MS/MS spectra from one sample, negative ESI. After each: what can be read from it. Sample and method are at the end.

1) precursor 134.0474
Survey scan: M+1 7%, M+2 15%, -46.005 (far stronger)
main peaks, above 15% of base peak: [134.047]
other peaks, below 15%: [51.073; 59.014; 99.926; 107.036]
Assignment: Composition C5H4N5-; not identified further. (p = 1.00). Elutes at 17.7 min. CE 40.
Peaks:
  m/z 107.036 C4H3N4- (HCN lost)
  m/z 134.047 C5H4N5- (precursor)

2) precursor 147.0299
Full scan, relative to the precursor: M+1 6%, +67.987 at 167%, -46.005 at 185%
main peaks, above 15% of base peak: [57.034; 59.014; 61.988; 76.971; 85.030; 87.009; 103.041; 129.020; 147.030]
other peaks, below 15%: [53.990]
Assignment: Composition C5H7O5-; not identified further. (p = 1.00). Elutes at 18.1 min. CE 40.
Peaks:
  m/z 57.034 C3H5O- (C2H2O4 lost)
  m/z 59.014 C2H3O2- (C3H4O3 lost)
  m/z 85.030 C4H5O2- (CH2O3 lost)
  m/z 87.009 C3H3O3- (C2H4O2 lost)
  m/z 103.041 C4H7O3- (CO2 lost)
  m/z 129.020 C5H5O4- (H2O lost)
  m/z 147.030 C5H7O5- (precursor)

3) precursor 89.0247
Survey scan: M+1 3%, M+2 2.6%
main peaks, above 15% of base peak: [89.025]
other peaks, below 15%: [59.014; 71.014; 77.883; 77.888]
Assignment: Ion C3H5O3-, likely [M-H]- of C3H6O3; structure open. (p = 0.94). Elutes at 18.9 min. CE 40.
Peaks:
  m/z 59.014 C2H3O2- (CH2O lost)
  m/z 71.014 C3H3O2- (H2O lost)
  m/z 89.025 C3H5O3- (precursor)
Ranked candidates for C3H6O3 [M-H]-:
  Glyceraldehyde, O=CC(O)CO 0.48
  2-(hydroxymethyl)oxiran-2-ol, OCC1(O)CO1 0.04
  3-hydroxypropionic acid, O=C(O)CCO 0.04
  not listed 0.44

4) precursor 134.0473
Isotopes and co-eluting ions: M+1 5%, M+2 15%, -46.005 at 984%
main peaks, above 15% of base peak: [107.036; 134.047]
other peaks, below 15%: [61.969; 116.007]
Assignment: Composition C5H4N5-; not identified further. (p = 1.00). Elutes at 17.1 min. CE 40.
Peaks:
  m/z 107.036 C4H3N4- (HCN lost)
  m/z 134.047 C5H4N5- (precursor)

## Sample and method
Source: Mus musculus
Mass spectrometer: Thermo Q Exactive Plus Orbitrap
Preparation in this study: BMDMs extracted with cold 80:20 methanol/water; HILIC XBridge Amide column, pH 9 ammonium acetate/hydroxide and acetonitrile gradient; Q Exactive, positive/negative polarity switching, data-dependent MS2.
Genotype: ApoE knockout
Treatment: untreated
Material: bone marrow-derived macrophages
Run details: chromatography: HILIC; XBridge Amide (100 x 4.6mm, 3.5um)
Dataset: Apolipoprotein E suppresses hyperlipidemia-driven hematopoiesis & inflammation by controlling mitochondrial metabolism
